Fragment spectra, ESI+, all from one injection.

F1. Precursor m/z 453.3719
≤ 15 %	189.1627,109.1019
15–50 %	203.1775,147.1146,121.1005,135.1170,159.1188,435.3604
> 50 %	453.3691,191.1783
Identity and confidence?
Composition C31H49O2+; not identified further. Class: Prenol lipids. Eluted at 13.7 min.
Annotated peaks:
- m/z 135.1170 C10H15+
- m/z 189.1627 C14H21+
- m/z 191.1783 C14H23+
- m/z 203.1775 C15H23+
- m/z 435.3604 C31H47O+
- m/z 453.3691 C31H49O2+ precursor

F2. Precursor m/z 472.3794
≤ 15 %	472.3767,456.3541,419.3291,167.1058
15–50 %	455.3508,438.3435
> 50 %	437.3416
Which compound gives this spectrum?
Ion C30H50NO3+, likely [M+NH4]+ of C30H46O3; structure open. Eluted at 13.6 min.
Annotated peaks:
- m/z 167.1058 C10H15O2+
- m/z 419.3291 C30H43O+
- m/z 437.3416 C30H45O2+
- m/z 455.3508 C30H47O3+
- m/z 472.3767 C30H50NO3+ precursor

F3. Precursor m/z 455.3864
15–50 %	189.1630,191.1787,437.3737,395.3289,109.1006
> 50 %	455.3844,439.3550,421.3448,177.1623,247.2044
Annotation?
Composition C31H51O2+; not identified further. Eluted at 13.4 min.
Annotated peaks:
- m/z 109.1006 C8H13+
- m/z 177.1623 C13H21+
- m/z 189.1630 C14H21+
- m/z 191.1787 C14H23+
- m/z 247.2044 C17H27O+
- m/z 395.3289 C28H43O+
- m/z 421.3448 C30H45O+
- m/z 437.3737 C31H49O+
- m/z 439.3550 C30H47O2+
- m/z 455.3844 C31H51O2+ precursor

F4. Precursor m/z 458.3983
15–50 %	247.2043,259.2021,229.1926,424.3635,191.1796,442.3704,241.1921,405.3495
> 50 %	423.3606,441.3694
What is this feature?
Composition C30H52NO2+; not identified further. Eluted at 13.7 min.
Annotated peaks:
- m/z 191.1796 C14H23+
- m/z 229.1926 C17H25+
- m/z 247.2043 C17H27O+
- m/z 405.3495 C30H45+
- m/z 423.3606 C30H47O+
- m/z 441.3694 C30H49O2+

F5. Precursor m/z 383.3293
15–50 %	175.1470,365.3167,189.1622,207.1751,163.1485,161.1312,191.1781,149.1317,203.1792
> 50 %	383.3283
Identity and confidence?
Composition C27H43O+; not identified further. Eluted at 13.7 min.
Annotated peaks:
- m/z 175.1470 C13H19+
- m/z 189.1622 C14H21+
- m/z 191.1781 C14H23+
- m/z 203.1792 C15H23+
- m/z 365.3167 C27H41+
- m/z 383.3283 C27H43O+ precursor

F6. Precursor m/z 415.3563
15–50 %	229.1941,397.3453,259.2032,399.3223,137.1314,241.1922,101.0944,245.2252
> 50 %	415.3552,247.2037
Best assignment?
Composition C28H47O2+; not identified further. Eluted at 13.5 min.
Annotated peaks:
- m/z 137.1314 C10H17+
- m/z 229.1941 C17H25+
- m/z 245.2252 C18H29+
- m/z 247.2037 C17H27O+
- m/z 259.2032 C18H27O+
- m/z 397.3453 C28H45O+
- m/z 399.3223 C27H43O2+
- m/z 415.3552 C28H47O2+ precursor

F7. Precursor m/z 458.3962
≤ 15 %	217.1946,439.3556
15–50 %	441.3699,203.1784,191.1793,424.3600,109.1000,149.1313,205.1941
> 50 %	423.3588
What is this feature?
Ion C30H52NO2+, likely [M+NH4]+ of C30H48O2; structure open. Eluted at 13.3 min.
Annotated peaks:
- m/z 109.1000 C8H13+
- m/z 191.1793 C14H23+
- m/z 203.1784 C15H23+
- m/z 205.1941 C15H25+
- m/z 217.1946 C16H25+
- m/z 423.3588 C30H47O+
- m/z 441.3699 C30H49O2+

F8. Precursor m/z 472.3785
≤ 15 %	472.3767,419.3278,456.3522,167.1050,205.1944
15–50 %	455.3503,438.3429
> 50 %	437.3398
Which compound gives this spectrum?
Composition C30H50NO3+; not identified further. Eluted at 13.5 min.
Annotated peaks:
- m/z 167.1050 C10H15O2+
- m/z 205.1944 C15H25+
- m/z 419.3278 C30H43O+
- m/z 437.3398 C30H45O2+
- m/z 455.3503 C30H47O3+
- m/z 472.3767 C30H50NO3+ precursor

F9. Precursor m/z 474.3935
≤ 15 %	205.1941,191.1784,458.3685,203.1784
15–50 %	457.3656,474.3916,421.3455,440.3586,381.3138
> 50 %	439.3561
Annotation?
Composition C30H52NO3+; not identified further. Eluted at 13.3 min.
Annotated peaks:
- m/z 191.1784 C14H23+
- m/z 203.1784 C15H23+
- m/z 205.1941 C15H25+
- m/z 381.3138 C27H41O+
- m/z 421.3455 C30H45O+
- m/z 439.3561 C30H47O2+
- m/z 457.3656 C30H49O3+
- m/z 474.3916 C30H52NO3+ precursor

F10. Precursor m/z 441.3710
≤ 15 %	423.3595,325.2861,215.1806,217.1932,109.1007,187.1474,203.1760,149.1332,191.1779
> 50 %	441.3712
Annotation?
Composition C30H49O2+; not identified further. Class: Prenol lipids. Eluted at 13.6 min.
Annotated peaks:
- m/z 109.1007 C8H13+
- m/z 187.1474 C14H19+
- m/z 191.1779 C14H23+
- m/z 217.1932 C16H25+
- m/z 325.2861 C24H37+
- m/z 423.3595 C30H47O+
- m/z 441.3712 C30H49O2+ precursor

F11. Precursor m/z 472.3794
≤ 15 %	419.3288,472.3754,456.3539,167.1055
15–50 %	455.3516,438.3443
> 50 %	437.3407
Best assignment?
Ion C30H50NO3+, likely [M+NH4]+ of C30H46O3; structure open. Eluted at 13.6 min.
Annotated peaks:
- m/z 167.1055 C10H15O2+
- m/z 419.3288 C30H43O+
- m/z 437.3407 C30H45O2+
- m/z 455.3516 C30H47O3+
- m/z 472.3754 C30H50NO3+ precursor

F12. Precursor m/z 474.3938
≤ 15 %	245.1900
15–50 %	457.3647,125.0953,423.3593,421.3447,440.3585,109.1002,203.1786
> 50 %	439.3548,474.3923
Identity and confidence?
Ion C30H52NO3+, likely [M+NH4]+ of C30H48O3; structure open. Eluted at 13.5 min.
Annotated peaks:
- m/z 109.1002 C8H13+
- m/z 125.0953 C8H13O+
- m/z 203.1786 C15H23+
- m/z 245.1900 C17H25O+
- m/z 421.3447 C30H45O+
- m/z 439.3548 C30H47O2+
- m/z 457.3647 C30H49O3+
- m/z 474.3923 C30H52NO3+ precursor

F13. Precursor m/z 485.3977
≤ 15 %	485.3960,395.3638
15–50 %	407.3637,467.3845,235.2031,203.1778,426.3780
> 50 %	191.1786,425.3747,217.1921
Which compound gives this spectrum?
Composition C32H53O3+; not identified further. Class: Prenol lipids. Eluted at 13.4 min.
Annotated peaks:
- m/z 191.1786 C14H23+
- m/z 203.1778 C15H23+
- m/z 235.2031 C16H27O+
- m/z 395.3638 C29H47+
- m/z 407.3637 C30H47+
- m/z 425.3747 C30H49O+
- m/z 467.3845 C32H51O2+
- m/z 485.3960 C32H53O3+ precursor

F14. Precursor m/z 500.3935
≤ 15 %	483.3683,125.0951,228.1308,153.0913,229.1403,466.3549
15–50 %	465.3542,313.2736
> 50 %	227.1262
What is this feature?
Ion C28H54NO6+, likely [M+NH4]+ of C28H50O6; structure open. Class: Glycerolipids. Eluted at 13.3 min.
Annotated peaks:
- m/z 125.0951 C8H13O+
- m/z 227.1262 C12H19O4+
- m/z 313.2736 C19H37O3+
- m/z 465.3542 C28H49O5+
- m/z 483.3683 C28H51O6+

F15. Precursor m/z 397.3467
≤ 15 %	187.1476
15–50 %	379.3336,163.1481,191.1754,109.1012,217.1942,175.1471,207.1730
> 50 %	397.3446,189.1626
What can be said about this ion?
Composition C28H45O+; not identified further. Eluted at 13.4 min.
Annotated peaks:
- m/z 109.1012 C8H13+
- m/z 163.1481 C12H19+
- m/z 175.1471 C13H19+
- m/z 187.1476 C14H19+
- m/z 189.1626 C14H21+
- m/z 207.1730 C14H23O+
- m/z 217.1942 C16H25+
- m/z 379.3336 C28H43+
- m/z 397.3446 C28H45O+ precursor

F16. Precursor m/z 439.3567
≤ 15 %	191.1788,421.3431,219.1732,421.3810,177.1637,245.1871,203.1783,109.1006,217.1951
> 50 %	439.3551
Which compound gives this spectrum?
Composition C30H47O2+; not identified further. Eluted at 13.5 min.
Annotated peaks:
- m/z 109.1006 C8H13+
- m/z 177.1637 C13H21+
- m/z 191.1788 C14H23+
- m/z 203.1783 C15H23+
- m/z 217.1951 C16H25+
- m/z 219.1732 C15H23O+
- m/z 421.3431 C30H45O+
- m/z 439.3551 C30H47O2+ precursor

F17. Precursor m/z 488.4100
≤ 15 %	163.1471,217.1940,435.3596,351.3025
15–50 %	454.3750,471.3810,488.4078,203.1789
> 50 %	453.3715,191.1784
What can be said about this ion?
Ion C31H54NO3+, likely [M+NH4]+ of C31H50O3; structure open. Eluted at 13.7 min.
Annotated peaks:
- m/z 163.1471 C12H19+
- m/z 191.1784 C14H23+
- m/z 203.1789 C15H23+
- m/z 217.1940 C16H25+
- m/z 435.3596 C31H47O+
- m/z 453.3715 C31H49O2+
- m/z 471.3810 C31H51O3+
- m/z 488.4078 C31H54NO3+ precursor

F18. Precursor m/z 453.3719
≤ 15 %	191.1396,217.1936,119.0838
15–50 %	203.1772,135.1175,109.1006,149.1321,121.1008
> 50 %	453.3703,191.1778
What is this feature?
Composition C31H49O2+; not identified further. Class: Prenol lipids. Eluted at 13.3 min.
Annotated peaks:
- m/z 109.1006 C8H13+
- m/z 191.1778 C14H23+
- m/z 203.1772 C15H23+
- m/z 217.1936 C16H25+
- m/z 453.3703 C31H49O2+ precursor

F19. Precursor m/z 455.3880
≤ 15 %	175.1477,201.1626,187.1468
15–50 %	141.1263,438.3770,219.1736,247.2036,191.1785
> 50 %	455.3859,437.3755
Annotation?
Composition C31H51O2+; not identified further. Eluted at 13.5 min.
Annotated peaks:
- m/z 141.1263 C9H17O+
- m/z 175.1477 C13H19+
- m/z 187.1468 C14H19+
- m/z 191.1785 C14H23+
- m/z 201.1626 C15H21+
- m/z 219.1736 C15H23O+
- m/z 247.2036 C17H27O+
- m/z 437.3755 C31H49O+
- m/z 455.3859 C31H51O2+ precursor

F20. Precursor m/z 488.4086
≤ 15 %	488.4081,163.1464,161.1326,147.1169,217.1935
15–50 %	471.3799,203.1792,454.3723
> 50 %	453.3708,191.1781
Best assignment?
Ion C31H54NO3+, likely [M+NH4]+ of C31H50O3; structure open. Eluted at 13.6 min.
Annotated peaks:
- m/z 147.1169 C11H15+
- m/z 163.1464 C12H19+
- m/z 191.1781 C14H23+
- m/z 203.1792 C15H23+
- m/z 217.1935 C16H25+
- m/z 453.3708 C31H49O2+
- m/z 471.3799 C31H51O3+
- m/z 488.4081 C31H54NO3+ precursor

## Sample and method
Sample origin: Euphorbia myrsinites
MS platform: Maxis II q-TOF
Preparation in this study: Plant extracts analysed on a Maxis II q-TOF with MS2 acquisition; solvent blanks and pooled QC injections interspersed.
Data set: Various plant parts
